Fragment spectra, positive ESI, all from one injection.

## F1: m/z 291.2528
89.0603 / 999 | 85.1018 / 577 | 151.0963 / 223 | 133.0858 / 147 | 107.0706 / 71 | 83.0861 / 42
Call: Likely formula C16H34O4 ([M+H]+, ion C16H35O4+). Class: Organooxygen compounds. Eluted at 33.5 min.
Peak formulas, by exact mass: 83.0861: C6H11+; 85.1018: C6H13+; 107.0706: C4H11O3+; 151.0963: C6H15O4+
Ranked candidates for C16H34O4 [M+H]+: 2-[2-(2-decoxyethoxy)ethoxy]ethanol, CCCCCCCCCCOCCOCCOCCO (30%); 2-[2-[2-(8-methylnonoxy)ethoxy]ethoxy]ethanol, CC(C)CCCCCCCOCCOCCOCCO (16%); 2-[2-[2-(7-methylnonoxy)ethoxy]ethoxy]ethanol, CCC(C)CCCCCCOCCOCCOCCO (6%); 2-[2-[2-(3-methylnonoxy)ethoxy]ethoxy]ethanol, CCCCCCC(C)CCOCCOCCOCCO (6%); something else (42%)

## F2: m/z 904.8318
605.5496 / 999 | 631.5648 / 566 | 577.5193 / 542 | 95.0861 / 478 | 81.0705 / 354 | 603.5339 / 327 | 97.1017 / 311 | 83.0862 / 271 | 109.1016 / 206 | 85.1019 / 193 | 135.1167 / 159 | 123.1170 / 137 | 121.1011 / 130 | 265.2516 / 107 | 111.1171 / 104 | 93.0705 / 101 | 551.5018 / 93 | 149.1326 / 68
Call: Level 3: TG 54:2 | C57H106O6 | [M+NH4]+. Sum composition; the individual chains are not resolved. Eluted at 33.6 min.
Peak formulas, by exact mass: 81.0705: C6H9+; 83.0862: C6H11+; 85.1019: C6H13+; 93.0705: C7H9+; 95.0861: C7H11+; 97.1017: C7H13+; 109.1016: C8H13+; 111.1171: C8H15+; 121.1011: C9H13+; 123.1170: C9H15+; 135.1167: C10H15+; 149.1326: C11H17+; 577.5193: C37H69O4+

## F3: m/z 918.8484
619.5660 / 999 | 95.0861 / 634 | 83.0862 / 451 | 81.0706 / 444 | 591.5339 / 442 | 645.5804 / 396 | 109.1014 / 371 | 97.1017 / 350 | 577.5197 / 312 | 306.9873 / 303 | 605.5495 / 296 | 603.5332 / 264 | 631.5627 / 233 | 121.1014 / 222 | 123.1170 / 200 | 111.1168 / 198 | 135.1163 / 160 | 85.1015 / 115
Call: [M+NH4]+ of TG 55:2, C58H108O6 (rule-based lipid annotation). Only the total of carbons and double bonds is known. Eluted at 33.6 min.
Peak formulas, by exact mass: 81.0706: C6H9+; 83.0862: C6H11+; 85.1015: C6H13+; 95.0861: C7H11+; 97.1017: C7H13+; 109.1014: C8H13+; 111.1168: C8H15+; 121.1014: C9H13+; 123.1170: C9H15+; 577.5197: C37H69O4+

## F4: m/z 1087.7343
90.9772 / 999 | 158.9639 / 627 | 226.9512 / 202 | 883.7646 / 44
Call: Unassigned. Eluted at 33.6 min.

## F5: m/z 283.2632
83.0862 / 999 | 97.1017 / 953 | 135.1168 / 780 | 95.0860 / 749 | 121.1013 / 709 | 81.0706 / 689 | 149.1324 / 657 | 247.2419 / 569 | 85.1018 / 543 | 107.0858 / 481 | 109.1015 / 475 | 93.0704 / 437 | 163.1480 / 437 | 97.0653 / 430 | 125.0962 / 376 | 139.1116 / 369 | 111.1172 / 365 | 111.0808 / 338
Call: Composition C18H35O2+; not identified further. Eluted at 33.6 min.
Peak formulas, by exact mass: 81.0706: C6H9+; 83.0862: C6H11+; 85.1018: C6H13+; 93.0704: C7H9+; 95.0860: C7H11+; 97.0653: C6H9O+; 97.1017: C7H13+; 107.0858: C8H11+; 109.1015: C8H13+; 111.0808: C7H11O+; 111.1172: C8H15+; 121.1013: C9H13+; 125.0962: C8H13O+; 135.1168: C10H15+; 139.1116: C9H15O+; 149.1324: C11H17+

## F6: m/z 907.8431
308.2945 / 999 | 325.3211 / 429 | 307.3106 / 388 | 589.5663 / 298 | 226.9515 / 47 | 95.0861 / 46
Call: Not annotated. Eluted at 33.7 min.

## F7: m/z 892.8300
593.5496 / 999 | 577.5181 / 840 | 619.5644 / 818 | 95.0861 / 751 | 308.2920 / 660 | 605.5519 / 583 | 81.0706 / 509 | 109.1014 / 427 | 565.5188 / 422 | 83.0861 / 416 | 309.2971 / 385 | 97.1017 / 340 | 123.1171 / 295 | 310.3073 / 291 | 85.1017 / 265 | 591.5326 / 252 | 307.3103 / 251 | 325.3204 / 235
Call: Level 3: TG 53:1 | C56H106O6 | [M+NH4]+. Sum composition; the individual chains are not resolved. Eluted at 33.7 min.
Peak formulas, by exact mass: 81.0706: C6H9+; 83.0861: C6H11+; 85.1017: C6H13+; 95.0861: C7H11+; 97.1017: C7H13+; 109.1014: C8H13+; 123.1171: C9H15+; 605.5519: C39H73O4+

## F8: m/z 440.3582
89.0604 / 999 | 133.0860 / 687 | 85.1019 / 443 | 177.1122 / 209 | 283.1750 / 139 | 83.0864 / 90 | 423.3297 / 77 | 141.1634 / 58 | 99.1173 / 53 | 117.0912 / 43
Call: Likely formula C22H46O7 ([M+NH4]+, ion C22H50NO7+). Class: Organooxygen compounds. Eluted at 33.7 min.
Peak formulas, by exact mass: 83.0864: C6H11+; 85.1019: C6H13+; 89.0604: C4H9O2+; 99.1173: C7H15+; 117.0912: C6H13O2+; 133.0860: C6H13O3+; 141.1634: C10H21+; 177.1122: C8H17O4+
Ranked candidates for C22H46O7 [M+NH4]+: CCCCCCCCCCOCCOCCOCCOCCOCCOCCO (45%); CC(C)CCCCCCCOCCOCCOCCOCCOCCOCCO (6%); something else (49%)

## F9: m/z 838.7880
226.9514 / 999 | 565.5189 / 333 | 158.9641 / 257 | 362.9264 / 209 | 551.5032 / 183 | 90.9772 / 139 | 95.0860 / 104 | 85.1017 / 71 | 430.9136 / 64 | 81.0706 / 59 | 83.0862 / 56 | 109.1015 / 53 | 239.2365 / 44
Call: Level 3: TG 49:0 | C52H100O6 | [M+NH4]+. Eluted at 33.7 min.
Peak formulas, by exact mass: 81.0706: C6H9+; 83.0862: C6H11+; 85.1017: C6H13+; 95.0860: C7H11+; 109.1015: C8H13+

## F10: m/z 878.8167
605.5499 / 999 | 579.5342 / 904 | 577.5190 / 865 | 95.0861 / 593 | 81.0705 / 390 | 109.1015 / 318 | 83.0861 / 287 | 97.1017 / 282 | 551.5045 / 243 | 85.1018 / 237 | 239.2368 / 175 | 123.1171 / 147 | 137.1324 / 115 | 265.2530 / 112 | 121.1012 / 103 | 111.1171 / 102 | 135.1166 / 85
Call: [M+NH4]+ of TG 52:1, C55H104O6 (rule-based lipid annotation). Eluted at 33.7 min.
Peak formulas, by exact mass: 81.0705: C6H9+; 83.0861: C6H11+; 85.1018: C6H13+; 95.0861: C7H11+; 97.1017: C7H13+; 109.1015: C8H13+; 111.1171: C8H15+; 121.1012: C9H13+; 123.1171: C9H15+; 135.1166: C10H15+; 137.1324: C10H17+; 265.2530: C18H33O+; 551.5045: C35H67O4+

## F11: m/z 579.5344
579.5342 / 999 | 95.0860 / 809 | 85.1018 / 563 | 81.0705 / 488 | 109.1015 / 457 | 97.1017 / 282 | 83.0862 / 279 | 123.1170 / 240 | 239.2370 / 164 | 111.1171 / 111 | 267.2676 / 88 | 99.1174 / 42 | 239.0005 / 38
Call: Composition C37H71O4+; not identified further. Class: Glycerolipids. Eluted at 33.8 min.
Peak formulas, by exact mass: 81.0705: C6H9+; 83.0862: C6H11+; 85.1018: C6H13+; 95.0860: C7H11+; 97.1017: C7H13+; 99.1174: C7H15+; 109.1015: C8H13+; 111.1171: C8H15+; 123.1170: C9H15+; 239.2370: C16H31O+; 579.5342: precursor

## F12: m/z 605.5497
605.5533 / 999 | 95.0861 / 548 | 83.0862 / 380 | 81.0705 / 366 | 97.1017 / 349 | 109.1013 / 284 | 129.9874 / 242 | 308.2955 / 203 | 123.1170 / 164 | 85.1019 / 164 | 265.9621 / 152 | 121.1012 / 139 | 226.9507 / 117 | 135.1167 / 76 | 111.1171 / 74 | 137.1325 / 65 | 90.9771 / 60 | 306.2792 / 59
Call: Ion formula probably C39H73O4+. Eluted at 33.8 min.
Peak formulas, by exact mass: 81.0705: C6H9+; 83.0862: C6H11+; 85.1019: C6H13+; 95.0861: C7H11+; 97.1017: C7H13+; 109.1013: C8H13+; 111.1171: C8H15+; 121.1012: C9H13+; 123.1170: C9H15+; 135.1167: C10H15+; 137.1325: C10H17+; 605.5533: precursor

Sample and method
Organism: Homo sapiens
Instrument: Exactive (Thermo Scientific)
Preparation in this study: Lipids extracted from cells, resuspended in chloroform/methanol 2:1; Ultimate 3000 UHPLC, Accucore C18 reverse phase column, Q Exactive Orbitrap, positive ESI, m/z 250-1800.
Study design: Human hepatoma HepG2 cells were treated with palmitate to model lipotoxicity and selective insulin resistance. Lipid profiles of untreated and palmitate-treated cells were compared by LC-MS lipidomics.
This injection: treatment: palmitate; strain: HepG2; extract: chloroform/methanol; material: hepatoma cells
Dataset: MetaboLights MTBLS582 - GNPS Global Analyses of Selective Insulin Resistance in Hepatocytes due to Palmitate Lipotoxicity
